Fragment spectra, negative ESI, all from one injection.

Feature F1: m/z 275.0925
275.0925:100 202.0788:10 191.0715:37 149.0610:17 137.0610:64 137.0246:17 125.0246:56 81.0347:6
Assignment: Peaks explained: 137.0610 C8H9O2-, 125.0246 C6H5O3-. Ion formula C15H15O5-; adduct and structure open. Estimated probability 1.00.

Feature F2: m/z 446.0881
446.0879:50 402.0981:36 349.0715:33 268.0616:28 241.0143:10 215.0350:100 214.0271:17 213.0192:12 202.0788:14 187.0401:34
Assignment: Assigned ions: 402.0981 C23H16NO6-, 349.0715 C20H13O6-, 215.0350 C12H7O4-, 187.0401 C11H7O3-. Formula only (level 4): C24H17NO8, [M-H]-.

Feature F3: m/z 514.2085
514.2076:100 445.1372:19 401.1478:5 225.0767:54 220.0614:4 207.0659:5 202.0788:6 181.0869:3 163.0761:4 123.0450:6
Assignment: Assigned ions: 225.0767 C11H13O5-, 207.0659 C11H11O4-, 163.0761 C10H11O2-, 123.0450 C7H7O2-. C27H32NO9- fits the precursor and fragments; [M-H]- of C27H33NO9. Structure not assigned.

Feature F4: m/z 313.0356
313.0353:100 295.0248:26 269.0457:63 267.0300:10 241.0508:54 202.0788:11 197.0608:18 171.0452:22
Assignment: Assigned ions: 269.0457 C15H9O5-, 241.0508 C14H9O4-. Ion formula C16H9O7-; adduct and structure open. Estimated probability 1.00.

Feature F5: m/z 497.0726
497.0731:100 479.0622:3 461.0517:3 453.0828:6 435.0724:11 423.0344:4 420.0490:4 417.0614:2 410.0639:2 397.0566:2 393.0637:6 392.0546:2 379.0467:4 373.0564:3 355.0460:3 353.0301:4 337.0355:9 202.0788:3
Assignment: Assigned ions: 453.0828 C23H17O10-, 435.0724 C23H15O9-, 379.0467 C20H11O8-. Ion formula C24H17O12-; adduct and structure open. Estimated probability 0.99.

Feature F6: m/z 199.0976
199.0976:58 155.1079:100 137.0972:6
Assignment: Likely formula C10H16O4 ([M-H]-, ion C10H15O4-). Estimated probability 1.00.
Candidates for C10H16O4 [M-H]-, with the chance of each: 2,7-dimethyloct-4-enedioic acid, CC(CC=CCC(C)C(=O)O)C(=O)O: 0.11; 2,6R-Dimethyl-2E-octen-1,8-dioic acid, CC(=CCCC(C)CC(=O)O)C(=O)O: 0.07; something else: 0.82

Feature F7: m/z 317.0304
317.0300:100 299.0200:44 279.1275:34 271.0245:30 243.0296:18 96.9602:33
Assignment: Ion formula C15H9O8-; adduct and structure open. Estimated probability 1.00.

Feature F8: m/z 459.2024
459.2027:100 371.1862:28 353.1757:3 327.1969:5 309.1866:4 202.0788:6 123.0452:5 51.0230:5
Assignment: Main product ions: 371.1862 C22H27O5-, 123.0452 C7H7O2-. Ion formula C25H31O8-; adduct and structure open. Estimated probability 0.99.

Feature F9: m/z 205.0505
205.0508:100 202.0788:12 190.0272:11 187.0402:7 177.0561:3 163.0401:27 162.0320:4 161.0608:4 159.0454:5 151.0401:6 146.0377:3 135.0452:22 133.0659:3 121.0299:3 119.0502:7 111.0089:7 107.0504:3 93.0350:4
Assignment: Ion formula C11H9O4-; adduct and structure open. Estimated probability 1.00.

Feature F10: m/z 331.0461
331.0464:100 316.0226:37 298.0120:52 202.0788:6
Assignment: Likely formula C16H12O8 ([M-H]-, ion C16H11O8-). Estimated probability 0.92.
Candidates for C16H12O8 [M-H]-, with the chance of each: Mearnsetin, COc1c(O)cc(-c2oc3cc(O)cc(O)c3c(=O)c2O)cc1O: 0.06; Gossypetin 3-methyl ether, COc1c(-c2ccc(O)c(O)c2)oc2c(O)c(O)cc(O)c2c1=O: 0.04; COc1c(-c2ccc(O)c(O)c2)oc2cc(OO)cc(O)c2c1=O: 0.03; something else: 0.87

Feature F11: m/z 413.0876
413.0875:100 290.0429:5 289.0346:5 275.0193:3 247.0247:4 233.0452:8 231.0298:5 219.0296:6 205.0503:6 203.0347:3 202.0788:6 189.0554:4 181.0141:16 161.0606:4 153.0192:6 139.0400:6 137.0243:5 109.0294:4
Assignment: Assigned ions: 233.0452 C12H9O5-, 181.0141 C8H5O5-. Likely formula C21H18O9 ([M-H]-, ion C21H17O9-). Estimated probability 0.98.

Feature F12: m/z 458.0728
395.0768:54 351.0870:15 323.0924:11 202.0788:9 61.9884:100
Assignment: Assigned ions: 351.0870 C20H15O6-, 323.0924 C19H15O5-. The ion is best explained as C21H16NO11-.

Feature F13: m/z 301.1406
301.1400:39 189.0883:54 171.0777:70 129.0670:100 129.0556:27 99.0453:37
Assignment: Peaks explained: 189.0883 C7H13N2O4-, 171.0777 C7H11N2O3-, 129.0670 C5H9N2O2-. Ion formula C13H21N2O6-; adduct and structure open. Class: Carboxylic acids and derivatives. Estimated probability 1.00.

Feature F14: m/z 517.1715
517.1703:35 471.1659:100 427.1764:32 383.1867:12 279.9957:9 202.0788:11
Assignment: Fragment formulas: 471.1659 C25H27O9-, 427.1764 C24H27O7-. Ion formula C26H29O11-; adduct and structure open. Estimated probability 1.00.

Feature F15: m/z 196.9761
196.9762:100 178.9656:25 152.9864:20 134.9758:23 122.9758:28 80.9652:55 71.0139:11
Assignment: Main product ions: 122.9758 C2H3O4S-, 80.9652 HO3S-. Likely formula C4H6O7S ([M-H]-, ion C4H5O7S-). Estimated probability 1.00.
Candidates for C4H6O7S [M-H]-, with the chance of each: Sulfosuccinic acid, O=C(O)CC(C(=O)O)S(=O)(=O)O: 0.07; O=C(O)C(=O)C(O)CS(=O)(=O)O (in silico): 0.06; something else: 0.87

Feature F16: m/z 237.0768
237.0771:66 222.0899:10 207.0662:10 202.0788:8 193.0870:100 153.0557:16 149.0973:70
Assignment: Fragment formulas: 193.0870 C11H13O3-, 153.0557 C8H9O3-, 149.0973 C10H13O-. Likely formula C12H14O5 ([M-H]-, ion C12H13O5-). Estimated probability 0.98.

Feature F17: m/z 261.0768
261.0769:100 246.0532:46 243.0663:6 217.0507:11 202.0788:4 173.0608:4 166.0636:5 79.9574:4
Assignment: Fragments: 243.0663 C14H11O4-, 217.0507 C12H9O4-, 173.0608 C11H9O2-. Likely formula C14H14O5 ([M-H]-, ion C14H13O5-). Estimated probability 0.98.

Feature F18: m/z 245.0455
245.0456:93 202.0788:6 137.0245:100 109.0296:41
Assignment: Peaks explained: 137.0245 C7H5O3-, 109.0296 C6H5O2-. Likely formula C13H10O5 ([M-H]-, ion C13H9O5-). Estimated probability 0.95.

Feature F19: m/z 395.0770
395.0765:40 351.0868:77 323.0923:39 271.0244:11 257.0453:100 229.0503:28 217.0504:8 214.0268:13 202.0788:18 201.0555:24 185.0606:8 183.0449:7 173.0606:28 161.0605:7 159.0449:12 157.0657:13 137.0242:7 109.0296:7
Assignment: Fragments: 351.0868 C20H15O6-, 323.0923 C19H15O5-, 257.0453 C14H9O5-. Ion formula C21H15O8-; adduct and structure open. Estimated probability 0.97.

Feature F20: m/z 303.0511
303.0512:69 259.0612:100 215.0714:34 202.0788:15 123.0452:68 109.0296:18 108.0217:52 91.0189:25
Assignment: Assigned ions: 259.0612 C14H11O5-, 215.0714 C13H11O3-, 123.0452 C7H7O2-, 109.0296 C6H5O2-. Likely formula C15H12O7 ([M-H]-, ion C15H11O7-). Estimated probability 0.96.
